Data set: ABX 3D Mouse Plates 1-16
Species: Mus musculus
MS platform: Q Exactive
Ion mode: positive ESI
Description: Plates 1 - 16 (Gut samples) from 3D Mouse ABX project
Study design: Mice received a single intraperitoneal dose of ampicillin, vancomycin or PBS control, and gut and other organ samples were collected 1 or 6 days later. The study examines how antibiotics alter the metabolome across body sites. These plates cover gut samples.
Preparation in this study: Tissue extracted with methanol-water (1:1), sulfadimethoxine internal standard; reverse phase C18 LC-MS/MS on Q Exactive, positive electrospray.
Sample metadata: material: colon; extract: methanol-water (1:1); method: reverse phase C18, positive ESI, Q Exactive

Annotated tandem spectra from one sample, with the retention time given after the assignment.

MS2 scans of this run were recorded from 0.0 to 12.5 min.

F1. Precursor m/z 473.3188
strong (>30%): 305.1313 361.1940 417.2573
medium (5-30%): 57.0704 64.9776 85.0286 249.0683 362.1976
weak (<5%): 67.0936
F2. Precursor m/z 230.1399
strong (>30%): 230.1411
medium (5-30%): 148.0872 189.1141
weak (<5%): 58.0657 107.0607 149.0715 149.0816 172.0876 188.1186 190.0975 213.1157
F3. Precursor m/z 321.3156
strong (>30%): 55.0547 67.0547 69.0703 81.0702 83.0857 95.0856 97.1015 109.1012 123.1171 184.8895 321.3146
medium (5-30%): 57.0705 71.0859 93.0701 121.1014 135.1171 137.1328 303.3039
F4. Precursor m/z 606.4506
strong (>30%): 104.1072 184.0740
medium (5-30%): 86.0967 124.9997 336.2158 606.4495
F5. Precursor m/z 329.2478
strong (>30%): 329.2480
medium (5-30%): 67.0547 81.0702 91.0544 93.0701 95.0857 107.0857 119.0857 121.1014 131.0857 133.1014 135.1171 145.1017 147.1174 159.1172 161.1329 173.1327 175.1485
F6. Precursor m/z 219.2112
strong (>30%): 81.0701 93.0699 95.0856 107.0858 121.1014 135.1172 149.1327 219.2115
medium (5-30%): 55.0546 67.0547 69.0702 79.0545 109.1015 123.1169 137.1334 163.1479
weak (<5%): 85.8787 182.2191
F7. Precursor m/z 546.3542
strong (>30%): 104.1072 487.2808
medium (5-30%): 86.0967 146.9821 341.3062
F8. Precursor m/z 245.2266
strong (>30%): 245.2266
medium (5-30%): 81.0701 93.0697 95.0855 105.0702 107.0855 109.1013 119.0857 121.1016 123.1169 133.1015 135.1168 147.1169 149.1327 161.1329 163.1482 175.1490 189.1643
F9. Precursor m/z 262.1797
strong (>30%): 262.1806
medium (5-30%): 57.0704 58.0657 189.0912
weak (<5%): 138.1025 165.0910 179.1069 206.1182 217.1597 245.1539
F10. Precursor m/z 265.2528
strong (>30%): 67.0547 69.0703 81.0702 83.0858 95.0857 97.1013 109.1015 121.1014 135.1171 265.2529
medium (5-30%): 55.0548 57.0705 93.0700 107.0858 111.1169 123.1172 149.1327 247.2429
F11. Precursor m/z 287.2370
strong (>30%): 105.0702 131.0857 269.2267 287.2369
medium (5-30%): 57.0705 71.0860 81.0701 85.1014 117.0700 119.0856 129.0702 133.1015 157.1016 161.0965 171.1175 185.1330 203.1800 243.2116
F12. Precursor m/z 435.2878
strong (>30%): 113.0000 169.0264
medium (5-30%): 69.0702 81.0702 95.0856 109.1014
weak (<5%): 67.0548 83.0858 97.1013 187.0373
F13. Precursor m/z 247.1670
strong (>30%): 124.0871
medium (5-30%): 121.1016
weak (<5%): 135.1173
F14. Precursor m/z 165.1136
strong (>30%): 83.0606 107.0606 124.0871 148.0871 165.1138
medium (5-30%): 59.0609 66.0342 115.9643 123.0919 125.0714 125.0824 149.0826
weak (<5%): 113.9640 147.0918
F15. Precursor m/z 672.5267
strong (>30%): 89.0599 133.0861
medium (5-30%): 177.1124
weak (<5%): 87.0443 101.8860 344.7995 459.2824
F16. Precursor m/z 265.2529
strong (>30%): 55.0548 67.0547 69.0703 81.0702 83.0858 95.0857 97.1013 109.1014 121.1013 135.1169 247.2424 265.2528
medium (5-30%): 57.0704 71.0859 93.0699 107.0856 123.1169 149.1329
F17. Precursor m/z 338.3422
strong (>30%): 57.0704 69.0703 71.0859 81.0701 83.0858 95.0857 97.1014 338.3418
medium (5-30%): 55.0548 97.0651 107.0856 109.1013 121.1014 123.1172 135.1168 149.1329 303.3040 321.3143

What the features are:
F1 (473.3188): Ion C29H46O3P+, likely [M+H]+ of C29H45O3P; structure open. Likely class: Benzene and substituted derivatives. (p = 0.92). Elutes at 8.99 min.
Ranked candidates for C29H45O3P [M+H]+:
CC(C)(C)c1ccc(OP(C)(=O)Oc2ccc(C(C)(C)C)cc2C(C)(C)C)c(C(C)(C)C)c1: 25%
bis(2,4-ditert-butylphenyl) methyl phosphite, COP(Oc1ccc(C(C)(C)C)cc1C(C)(C)C)Oc1ccc(C(C)(C)C)cc1C(C)(C)C: 14%
Cc1cc(C(C)(C)C)c(OP(O)Oc2ccc(C(C)(C)C)cc2C(C)(C)C)c(C(C)(C)C)c1: 11%
other: 50%
Annotated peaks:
417.2573 C25H38O3P+ loss of C4H8
361.1940 C21H30O3P+
305.1313 C17H22O3P+
249.0683 C13H14O3P+
57.0704 C4H9+
F2 (230.1399): Ion formula C12H16N5+; adduct and structure open. (p = 1.00). Elutes at 11.80 min.
Annotated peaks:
230.1411 precursor
189.1141 C10H13N4+ loss of C2H3N
188.1186 C11H14N3+ loss of CH2N2
172.0876 C10H10N3+ loss of C2H6N2
149.0816 C7H9N4+ loss of C5H7N
148.0872 C8H10N3+ loss of C4H6N2
107.0607 C6H7N2+
58.0657 C3H8N+
F3 (321.3156): Ion formula C22H41O+; adduct and structure open. (p = 1.00). Elutes at 8.95 min.
Annotated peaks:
321.3146 precursor
137.1328 C10H17+
135.1171 C10H15+
123.1171 C9H15+
121.1014 C9H13+
109.1012 C8H13+
97.1015 C7H13+
95.0856 C7H11+
93.0701 C7H9+
83.0857 C6H11+
81.0702 C6H9+
71.0859 C5H11+
69.0703 C5H9+
67.0547 C5H7+
57.0705 C4H9+
55.0547 C4H7+
F4 (606.4506): LPC 24:1, C32H64NO7P, [M+H]+; lysophosphatidylcholine by its class-specific fragments. Double-bond position and branching are not determined. Elutes at 8.30 min.
Annotated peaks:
606.4495 precursor
184.0740 C5H15NO4P+
124.9997 C2H6O4P+
104.1072 C5H14NO+
86.0967 C5H12N+
F5 (329.2478): Ion formula C22H33O2+; adduct and structure open. Elutes at 7.67 min.
Annotated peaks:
329.2480 precursor
175.1485 C13H19+
173.1327 C13H17+
161.1329 C12H17+
159.1172 C12H15+
147.1174 C11H15+
145.1017 C11H13+
135.1171 C10H15+
133.1014 C10H13+
131.0857 C10H11+
121.1014 C9H13+
119.0857 C9H11+
107.0857 C8H11+
95.0857 C7H11+
93.0701 C7H9+
91.0544 C7H7+
81.0702 C6H9+
67.0547 C5H7+
F6 (219.2112): Ion formula C16H27+; adduct and structure open. (p = 1.00). Elutes at 7.62 min.
Annotated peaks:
219.2115 precursor
163.1479 C12H19+ loss of C4H8
149.1327 C11H17+ loss of C5H10
137.1334 C10H17+ loss of C6H10
135.1172 C10H15+ loss of C6H12
123.1169 C9H15+ loss of C7H12
121.1014 C9H13+ loss of C7H14
109.1015 C8H13+
107.0858 C8H11+
95.0856 C7H11+
93.0699 C7H9+
81.0701 C6H9+
79.0545 C6H7+
69.0702 C5H9+
67.0547 C5H7+
55.0546 C4H7+
F7 (546.3542): [M+Na]+ of LPC 18:0, C26H54NO7P; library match, given at the level the spectrum supports. Branching and the place of the chain on the backbone are not determined. Compound class: lysophosphatidylcholine. Elutes at 7.84 min.
Annotated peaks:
487.2808 C23H45NaO7P+ loss of C3H9N
341.3062 C21H41O3+
146.9821 C2H5NaO4P+
104.1072 C5H14NO+
86.0967 C5H12N+
F8 (245.2266): Ion formula C18H29+; adduct and structure open. Elutes at 7.81 min.
Annotated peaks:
245.2266 precursor
189.1643 C14H21+ loss of C4H8
175.1490 C13H19+ loss of C5H10
163.1482 C12H19+ loss of C6H10
161.1329 C12H17+ loss of C6H12
149.1327 C11H17+ loss of C7H12
147.1169 C11H15+ loss of C7H14
135.1168 C10H15+
133.1015 C10H13+
123.1169 C9H15+
121.1016 C9H13+
119.0857 C9H11+
109.1013 C8H13+
107.0855 C8H11+
105.0702 C8H9+
95.0855 C7H11+
93.0697 C7H9+
81.0701 C6H9+
F9 (262.1797): Ion formula C16H24NO2+; adduct and structure open. (p = 1.00). Elutes at 11.79 min.
Annotated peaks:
262.1806 precursor
245.1539 C16H21O2+ loss of NH3
217.1597 C15H21O+ loss of CH3NO
206.1182 C12H16NO2+ loss of C4H8
189.0912 C12H13O2+ loss of C4H11N
179.1069 C11H15O2+ loss of C5H9N
165.0910 C10H13O2+ loss of C6H11N
58.0657 C3H8N+
57.0704 C4H9+
F10 (265.2528): Ion formula C18H33O+; adduct and structure open. Likely class: Fatty Acyls. Elutes at 7.71 min.
Annotated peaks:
265.2529 precursor
247.2429 C18H31+ loss of H2O
149.1327 C11H17+
135.1171 C10H15+
123.1172 C9H15+
121.1014 C9H13+
111.1169 C8H15+
109.1015 C8H13+
107.0858 C8H11+
97.1013 C7H13+
95.0857 C7H11+
93.0700 C7H9+
83.0858 C6H11+
81.0702 C6H9+
69.0703 C5H9+
67.0547 C5H7+
57.0705 C4H9+
55.0548 C4H7+
F11 (287.2370): Ion formula C20H31O+; adduct and structure open. (p = 1.00). Elutes at 7.78 min.
Annotated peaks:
287.2369 precursor
269.2267 C20H29+ loss of H2O
243.2116 C18H27+ loss of C2H4O
203.1800 C15H23+ loss of C5H8O
185.1330 C14H17+
171.1175 C13H15+
161.0965 C11H13O+
157.1016 C12H13+
133.1015 C10H13+
131.0857 C10H11+
129.0702 C10H9+
119.0856 C9H11+
117.0700 C9H9+
105.0702 C8H9+
85.1014 C6H13+
81.0701 C6H9+
71.0860 C5H11+
57.0705 C4H9+
F12 (435.2878): Ion C22H44O6P+, likely [M+H]+ of C22H43O6P; structure open. (p = 0.98). Elutes at 8.02 min.
Ranked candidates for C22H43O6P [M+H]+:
CCCCCCCCC=CCCCCCCC=COCC(O)COP(=O)(O)OC (in silico): 15%
other: 85%
Annotated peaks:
187.0373 C4H12O6P+
169.0264 C4H10O5P+
113.0000 CH6O4P+
109.1014 C8H13+
97.1013 C7H13+
95.0856 C7H11+
83.0858 C6H11+
81.0702 C6H9+
69.0702 C5H9+
67.0548 C5H7+
F13 (247.1670): Ion formula C12H19N6+; adduct and structure open. (p = 0.98). Elutes at 7.95 min.
Annotated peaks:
124.0871 C6H10N3+
F14 (165.1136): Ion formula C8H13N4+; adduct and structure open. (p = 1.00). Elutes at 11.80 min.
Annotated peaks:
165.1138 precursor
149.0826 C7H9N4+ loss of CH4
148.0871 C8H10N3+ loss of NH3
125.0824 C5H9N4+ loss of C3H4
124.0871 C6H10N3+ loss of C2H3N
123.0919 C7H11N2+ loss of CH2N2
107.0606 C6H7N2+ loss of C2H6N2
83.0606 C4H7N2+ loss of C4H6N2
66.0342 C4H4N+ loss of C4H9N3
59.0609 C2H7N2+
F15 (672.5267): Ion C34H74NO11+, likely [M+NH4]+ of C34H70O11; structure open. Likely class: Organooxygen compounds. Elutes at 7.61 min.
Ranked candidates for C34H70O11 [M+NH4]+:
CCCCCCCCCCCCCCOCCOCCOCCOCCOCCOCCOCCOCCOCCOCCO: 28%
CCCCCCCCCCCCC(C)OCCOCCOCCOCCOCCOCCOCCOCCOCCOCCO (in silico): 5%
other: 67%
Annotated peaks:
459.2824 C20H43O11+
177.1124 C8H17O4+
133.0861 C6H13O3+
89.0599 C4H9O2+
87.0443 C4H7O2+
F16 (265.2529): Lipid FA 18:1 (C18H34O2, [M+H-H2O]+), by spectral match. Double-bond position and branching are not determined. Compound class: fatty acid. Elutes at 8.32 min.
Annotated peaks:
265.2528 precursor
247.2424 C18H31+ loss of H2O
149.1329 C11H17+
135.1169 C10H15+
123.1169 C9H15+
121.1013 C9H13+
109.1014 C8H13+
107.0856 C8H11+
97.1013 C7H13+
95.0857 C7H11+
93.0699 C7H9+
83.0858 C6H11+
81.0702 C6H9+
71.0859 C5H11+
69.0703 C5H9+
67.0547 C5H7+
57.0704 C4H9+
55.0548 C4H7+
F17 (338.3422): Lipid FA 22:1 amide (C22H43NO, [M+H]+), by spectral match. Belongs to fatty acid amide. Elutes at 8.76 min.
Annotated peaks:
338.3418 precursor
303.3040 C22H39+ loss of H2O + NH3
149.1329 C11H17+
135.1168 C10H15+
123.1172 C9H15+
121.1014 C9H13+
109.1013 C8H13+
107.0856 C8H11+
97.1014 C7H13+
97.0651 C6H9O+
95.0857 C7H11+
83.0858 C6H11+
81.0701 C6H9+
71.0859 C5H11+
69.0703 C5H9+
57.0704 C4H9+
55.0548 C4H7+
